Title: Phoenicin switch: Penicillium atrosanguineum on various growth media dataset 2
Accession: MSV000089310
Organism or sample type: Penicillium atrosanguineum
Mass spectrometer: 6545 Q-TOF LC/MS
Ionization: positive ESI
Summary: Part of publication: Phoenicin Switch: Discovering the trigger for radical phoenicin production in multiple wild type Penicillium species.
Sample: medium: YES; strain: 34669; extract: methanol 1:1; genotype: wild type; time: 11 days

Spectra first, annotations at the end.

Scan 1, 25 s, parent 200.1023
43.0174	1
44.0487	8	C2H6N+
70.0651	1
86.0605	5	C4H8NO+
87.0438	8	C4H7O2+
94.0650	1
97.0280	1
110.0611	2
111.0538	2	C5H7N2O+ (loss of C3H7NO2)
114.0669	2
137.0710	2	C7H9N2O+ (loss of CH5NO2)
154.0967	28	C7H12N3O+ (loss of CH2O2)
182.0912	46	C8H12N3O2+ (loss of H2O)
200.1022	100	C8H14N3O3+ precursor
Scan 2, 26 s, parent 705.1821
127.0371	3
156.0667	3
200.1024	3
217.0842	3
363.0671	19
381.0782	29	C15H18NaO10+
525.1159	8	C21H26NaO14+
543.1309	100	C21H28NaO15+
544.1313	3
705.1823	89	C27H38NaO20+ precursor
Scan 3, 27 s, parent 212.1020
44.0483	12	C2H6N+
57.0335	11	C3H5O+
57.0568	2
70.0649	19	C4H8N+
85.0278	6	C4H5O2+
103.0383	8	C4H7O3+
110.0593	12	C6H8NO+
121.0754	3
125.0705	5	C6H9N2O+ (loss of C3H5NO2)
138.1019	18	C7H12N3+ (loss of C2H2O3)
152.0806	4
166.0970	100	C8H12N3O+ (loss of CH2O2)
167.0829	3
167.1006	2
184.1071	16	C8H14N3O2+ (loss of CO)
194.0905	4
212.1022	39	C9H14N3O3+ precursor
Scan 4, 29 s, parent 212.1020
44.0487	9	C2H6N+
70.0649	16	C4H8N+
96.0797	4	C6H10N+
103.0381	3
108.0438	3
110.0593	8	C6H8NO+
121.0748	4
138.1014	23	C7H12N3+ (loss of C2H2O3)
141.0656	3
166.0969	100	C8H12N3O+ (loss of CH2O2)
184.1066	16	C8H14N3O2+ (loss of CO)
212.1026	35	C9H14N3O3+ precursor
Scan 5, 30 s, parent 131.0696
41.0378	100	C3H5+ (loss of C3H6O3)
43.0174	94	C2H3O+ (loss of C4H8O2)
43.0536	32	C3H7+ (loss of C3H4O3)
56.0487	3
57.0323	6
59.0480	11	C3H7O+ (loss of C3H4O2)
69.0445	8
69.0699	34	C5H9+ (loss of CH2O3)
71.0487	57	C4H7O+ (loss of C2H4O2)
71.9403	6
84.0425	8
85.0283	6
103.0553	3
Scan 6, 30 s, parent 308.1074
44.0483	7	C2H6N+
56.0487	18	C3H6N+
57.0440	27	C2H5N2+
68.0488	67	C4H6N+
70.0647	26	C4H8N+
76.0391	8	C2H6NO2+
81.0438	8	C4H5N2+
85.0760	11	C4H9N2+
88.0380	100	C3H6NO2+
102.0508	6
114.0536	15	C5H8NO2+
116.0322	13	C4H6NO3+
117.0653	50	C4H9N2O2+
128.0324	17	C5H6NO3+
129.0654	77	C5H9N2O2+
134.0435	13	C4H8NO4+
140.0331	15	C6H6NO3+
142.0464	8
145.0590	30	C5H9N2O3+
146.0433	70	C5H8NO4+
157.0607	17	C6H9N2O3+
175.0702	89	C6H11N2O4+
186.0369	9
199.0712	12	C8H11N2O4+
218.0909	7
230.0754	11	C8H12N3O5+ (loss of C2H6O3)
273.0687	12	C10H13N2O7+ (loss of H2O + NH3)
290.0970	11	C10H16N3O7+ (loss of H2O)
Scan 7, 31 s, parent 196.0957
43.0172	3	C2H3O+
55.0517	2
71.0595	2
82.0135	2
85.0307	1
87.0436	17	C4H7O2+
96.0431	11	C5H6NO+
101.0581	4	C5H9O2+ (loss of C5H5NO)
108.9617	2
110.0598	49	C6H8NO+ (loss of C4H6O2)
113.9402	2
150.0901	2
152.0690	2
155.9971	1
160.0385	3
178.0919	1
179.1173	1
196.0959	100	C10H14NO3+ precursor
Scan 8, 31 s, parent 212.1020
42.0324	4
43.0173	4
44.0487	14	C2H6N+
45.0327	3
57.0336	10	C3H5O+
70.0650	21	C4H8N+
72.0435	3
85.0275	4	C4H5O2+
87.0439	3
95.0595	2
96.0798	6	C6H10N+
110.0597	8	C6H8NO+
111.0882	2
112.0388	3
121.0751	7	C7H9N2+ (loss of C2H5NO3)
124.0505	2
124.0748	2
125.0720	3
126.0504	3
138.1014	24	C7H12N3+ (loss of C2H2O3)
141.0634	3
144.9383	3
148.0861	3
166.0969	100	C8H12N3O+ (loss of CH2O2)
168.0867	4
184.1066	8	C8H14N3O2+ (loss of CO)
195.0735	2
212.1024	22	C9H14N3O3+ precursor
Scan 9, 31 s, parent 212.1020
41.0388	3
43.0175	3
43.0536	10	C3H7+
44.0481	21	C2H6N+
53.0120	4
53.9394	3
56.0492	3
56.9635	6
68.0489	8	C4H6N+
70.0648	100	C4H8N+
70.9559	4
71.0491	4
71.0629	3
72.0520	4
80.0483	5	C5H6N+
81.0439	5	C4H5N2+
82.0646	7	C5H8N+
85.0755	8	C4H9N2+
95.0593	5	C5H7N2+
96.0796	3
98.9739	3
105.0435	5	C6H5N2+
107.0479	2
110.0598	4
121.0744	6	C7H9N2+ (loss of C2H5NO3)
133.0509	2
138.1024	4
166.0973	6	C8H12N3O+ (loss of CH2O2)
Scan 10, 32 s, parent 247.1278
40.9860	11
42.0326	7	C2H4N+
43.0173	18	C2H3O+
43.0535	9	C3H7+
44.0484	47	C2H6N+
46.0286	44	CH4NO+
54.0332	8	C3H4N+
56.0486	6	C3H6N+
57.0571	7
69.0675	13
70.0274	9	C3H4NO+
70.0649	14	C4H8N+
74.0225	99	C2H4NO2+
81.0442	7	C4H5N2+
85.0117	4
86.0956	100	C5H12N+
88.0205	4
88.0372	6	C3H6NO2+
95.0601	18	C5H7N2+
114.0527	6
121.0147	7
122.0691	7
126.0344	9
127.0867	4	C6H11N2O+
Scan 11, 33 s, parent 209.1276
43.0173	6	C2H3O+
83.0474	2
87.0439	28	C4H7O2+
98.9739	2
123.0910	62	C7H11N2+ (loss of C4H6O2)
144.0128	1
181.0979	3	C9H13N2O2+ (loss of C2H4)
205.0800	5
209.1277	100	C11H17N2O2+ precursor
Scan 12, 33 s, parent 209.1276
40.9704	5
41.0376	22	C3H5+
42.0324	6	C2H4N+
43.0174	100	C2H3O+
45.0330	44	C2H5O+
54.0461	17
55.0520	15
59.0492	7	C3H7O+
68.0488	5	C4H6N+
70.0621	2
78.0419	4
80.0482	5	C5H6N+
87.0445	9	C4H7O2+
106.0659	3
107.0614	3
108.9799	3
109.0881	5
122.0817	7
123.0908	9	C7H11N2+ (loss of C4H6O2)
135.0879	4
136.0174	5
146.0980	4
Scan 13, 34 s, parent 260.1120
41.0380	14	C3H5+
43.0173	5	C2H3O+
43.0536	3
56.0486	4
57.0688	4
67.0535	24	C5H7+
68.0493	2
69.0330	24	C4H5O+
71.0490	22	C4H7O+
83.0478	3
84.0445	5	C4H6NO+
85.0637	7	C5H9O+
95.0488	46	C6H7O+
112.0389	69	C5H6NO2+
112.0755	4
113.0361	3
113.0589	100	C6H9O2+
115.0376	19	C5H7O3+
128.0705	24	C6H10NO2+
130.0497	40	C5H8NO3+
145.0262	2
148.0586	4
200.0883	3
242.1002	8	C11H16NO5+ (loss of H2O)
Scan 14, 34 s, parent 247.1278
70.0281	21	C3H4NO+
72.0783	6
74.0224	6	C2H4NO2+
81.0676	2
86.0956	37	C5H12N+
87.0956	6
93.0568	4
100.0749	14	C5H10NO+
104.0520	8
112.9884	5	C4HO4+
115.0866	2
121.0755	3
128.0703	5	C6H10NO2+
132.1009	44	C6H14NO2+
155.1144	9
157.0175	4
181.0600	4	C8H9N2O3+ (loss of C2H10O2)
183.1123	2
184.0963	6	C9H14NO3+ (loss of CH5NO2)
201.1226	100	C9H17N2O3+ (loss of CH2O2)
202.2536	3
229.0599	7
229.1203	6	C10H17N2O4+ (loss of H2O)
230.0491	2
247.1284	65	C10H19N2O5+ precursor
Scan 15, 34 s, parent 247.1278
46.0269	6	CH4NO+
70.0280	13	C3H4NO+
71.0490	2
72.0798	2
74.0228	24	C2H4NO2+
82.0645	4
86.0601	4
86.0955	100	C5H12N+
94.0586	3
100.0742	11	C5H10NO+
119.0484	2
132.1002	9	C6H14NO2+
141.0256	3
184.0398	3
184.0949	8	C9H14NO3+ (loss of CH5NO2)
201.1225	6	C9H17N2O3+ (loss of CH2O2)
Scan 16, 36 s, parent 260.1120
95.0483	4	C6H7O+
112.0388	17	C5H6NO2+
113.0587	58	C6H9O2+
128.0696	4
130.0493	100	C5H8NO3+
148.0593	23	C5H10NO4+
242.1011	12	C11H16NO5+ (loss of H2O)
260.1120	25	C11H18NO6+ precursor
Scan 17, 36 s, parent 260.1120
41.0378	9	C3H5+
42.0324	2
43.0172	12	C2H3O+
43.0534	5	C3H7+
57.0700	8	C4H9+
67.0537	24	C5H7+
68.0485	3
69.0330	19	C4H5O+
71.0486	27	C4H7O+
83.0483	2
84.0433	3
85.0640	9	C5H9O+
95.0488	40	C6H7O+
102.0543	3
112.0389	72	C5H6NO2+
113.0586	100	C6H9O2+
115.0379	10	C5H7O3+
128.0694	32	C6H10NO2+
130.0494	46	C5H8NO3+
148.0588	3
196.0979	2
242.1014	7	C11H16NO5+ (loss of H2O)
Scan 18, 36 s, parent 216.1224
68.0485	3
69.0674	2
84.0430	14	C4H6NO+
86.0601	2
95.0489	3
104.0700	4
114.0537	31	C5H8NO2+
130.0490	26	C5H8NO3+ (loss of C5H10O)
142.0489	100	C6H8NO3+ (loss of C4H10O)
198.1118	96	C10H16NO3+ (loss of H2O)
216.1225	71	C10H18NO4+ precursor
Scan 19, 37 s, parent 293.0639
173.0583	3
203.0703	7	C12H11O3+ (loss of C2H2O4)
229.0487	27	C13H9O4+ (loss of CH2O2 + H2O)
231.0632	9	C13H11O4+ (loss of CH2O3)
247.0598	5	C13H11O5+ (loss of CH2O2)
253.0654	2
257.0436	100	C14H9O5+ (loss of 2 H2O)
275.0537	17	C14H11O6+ (loss of H2O)
Scan 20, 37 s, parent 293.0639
69.0335	3
91.0541	3
117.0691	4
145.0630	3
173.0585	28	C11H9O2+
175.0758	5	C11H11O2+
191.0689	4
201.0536	24	C12H9O3+ (loss of C2H4O4)
203.0683	5	C12H11O3+ (loss of C2H2O4)
219.0647	5	C12H11O4+ (loss of C2H2O3)
219.1618	2
229.0485	100	C13H9O4+ (loss of CH2O2 + H2O)
231.0621	3
257.0434	24	C14H9O5+ (loss of 2 H2O)
Scan 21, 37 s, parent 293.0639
60.0801	5
69.0676	5
77.0376	15	C6H5+
79.0535	7	C6H7+
85.0404	4
91.0540	40	C7H7+
93.0319	8	C6H5O+
95.0594	4
103.0534	9	C8H7+
104.0331	4
105.0330	41	C7H5O+
107.0490	8	C7H7O+
115.0533	54	C9H7+
116.0616	6
117.0693	100	C9H9+
127.0526	17	C10H7+
128.0607	4
129.0704	9	C10H9+
133.0273	6	C8H5O2+
135.0434	5	C8H7O2+
145.0634	38	C10H9O+
147.0770	5
161.0227	5	C9H5O3+
173.0592	52	C11H9O2+
183.0425	4	C12H7O2+
201.0536	6	C12H9O3+ (loss of C2H4O4)
203.0699	4
229.0490	7	C13H9O4+ (loss of CH2O2 + H2O)
Scan 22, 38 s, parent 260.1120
41.0373	9	C3H5+
43.0173	9	C2H3O+
56.0486	3
57.0693	4	C4H9+
60.0800	2
67.0541	41	C5H7+
68.0483	2
69.0331	15	C4H5O+
69.0698	6	C5H9+
71.0485	21	C4H7O+
83.0482	8	C5H7O+
85.0655	16	C5H9O+
95.0489	42	C6H7O+
100.0743	7	C5H10NO+
102.0543	2
112.0388	65	C5H6NO2+
113.0588	100	C6H9O2+
115.0386	11	C5H7O3+
128.0699	24	C6H10NO2+
130.0486	32	C5H8NO3+
132.0998	3
139.0774	2
155.0144	2
169.0901	3
180.0994	2
242.1012	10	C11H16NO5+ (loss of H2O)
256.0595	2

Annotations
1 (200.1023): Ion C8H14N3O3+, likely [M+H]+ of C8H13N3O3; structure open. Likely class: Carboxylic acids and derivatives.
Chance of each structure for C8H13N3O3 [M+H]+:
- 20% 4-(2-imino-3-methyl-5-oxoimidazolidin-1-yl)butanoic acid, CN1CC(=O)N(CCCC(=O)O)C1=N
- 3% CN1CC(=O)NC1=NCCCC(=O)O (in silico)
- 77% not listed
2 (705.1821): Ion C27H38NaO20+, likely [M+Na]+ of C27H38O20; structure open.
3 (212.1020): Ion C9H14N3O3+, likely [M+H]+ of C9H13N3O3; structure open. Likely class: Carboxylic acids and derivatives.
4 (212.1020): Ion C9H14N3O3+, likely [M+H]+ of C9H13N3O3; structure open. Likely class: Carboxylic acids and derivatives.
5 (131.0696): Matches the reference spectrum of Mevalolactone. Formula C6H10O3, ion [M+H]+, structure CC1(O)CCOC(=O)C1. Compound class: Organoheterocyclic compounds > Lactones.
6 (308.1074): Ion formula C10H18N3O8+; adduct and structure open. Likely class: Carboxylic acids and derivatives.
7 (196.0957): Ion formula C10H14NO3+; adduct and structure open.
Chance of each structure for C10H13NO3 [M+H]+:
- 7% 4-(2-methyl-6-oxo-1-pyridinyl)butanoic acid, Cc1cccc(=O)n1CCCC(=O)O
- 4% 4-(3-methyl-2-oxo-1-pyridinyl)butanoic acid, Cc1cccn(CCCC(=O)O)c1=O
- 4% 4-(4-methyl-2-oxo-1-pyridinyl)butanoic acid, Cc1ccn(CCCC(=O)O)c(=O)c1
- 85% not listed
8 (212.1020): Ion C9H14N3O3+, likely [M+H]+ of C9H13N3O3; structure open. Likely class: Carboxylic acids and derivatives.
9 (212.1020): Ion C9H14N3O3+, likely [M+H]+ of C9H13N3O3; structure open. Likely class: Carboxylic acids and derivatives.
10 (247.1278): Ion C10H19N2O5+, likely [M+H]+ of C10H18N2O5; structure open. Likely class: Carboxylic acids and derivatives.
Chance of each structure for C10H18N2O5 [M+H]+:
- 38% beta-Aspartylleucine, CC(C)CC(NC(=O)CC(N)C(=O)O)C(=O)O
- 4% Leu-Asp, CC(C)CC(N)C(=O)NC(CC(=O)O)C(=O)O
- 58% not listed
11 (209.1276): Ion formula C11H17N2O2+; adduct and structure open.
Chance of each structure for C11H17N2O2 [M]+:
- 13% CC(=O)OCC[n+]1ccc(N(C)C)cc1 (in silico)
- 3% CN(C)c1cc[n+](CCCC(=O)O)cc1 (in silico)
- 84% not listed
12 (209.1276): Ion formula C11H17N2O2+; adduct and structure open.
13 (260.1120): Tentative composition C11H18NO6+.
14 (247.1278): Ion C10H19N2O5+, likely [M+H]+ of C10H18N2O5; structure open. Likely class: Carboxylic acids and derivatives.
Chance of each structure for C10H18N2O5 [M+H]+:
- 10% Asp-Ile, CCC(C)C(NC(=O)C(N)CC(=O)O)C(=O)O
- 4% beta-Aspartylleucine, CC(C)CC(NC(=O)CC(N)C(=O)O)C(=O)O
- 3% aspartylleucine, CC(C)CC(NC(=O)C(N)CC(=O)O)C(=O)O
- 83% not listed
15 (247.1278): Ion C10H19N2O5+, likely [M+H]+ of C10H18N2O5; structure open.
Chance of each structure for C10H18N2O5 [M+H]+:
- 50% beta-Aspartylleucine, CC(C)CC(NC(=O)CC(N)C(=O)O)C(=O)O
- 50% not listed
16 (260.1120): Ion C11H18NO6+, likely [M+H]+ of C11H17NO6; structure open.
17 (260.1120): Tentative composition C11H18NO6+.
18 (216.1224): Ion C10H18NO4+, likely [M+H]+ of C10H17NO4; structure open.
Chance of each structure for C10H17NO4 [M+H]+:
- 24% CC(C)(O)CCN1C(=O)CCC1C(=O)O
- 6% 1-(5-hydroxypentyl)-5-oxopyrrolidine-2-carboxylic acid, O=C(O)C1CCC(=O)N1CCCCCO
- 70% not listed
19 (293.0639): Ion C14H13O7+, likely [M+H]+ of C14H12O7; structure open.
20 (293.0639): Ion C14H13O7+, likely [M+H]+ of C14H12O7; structure open.
21 (293.0639): Ion C14H13O7+, likely [M+H]+ of C14H12O7; structure open.
22 (260.1120): Tentative composition C11H18NO6+.
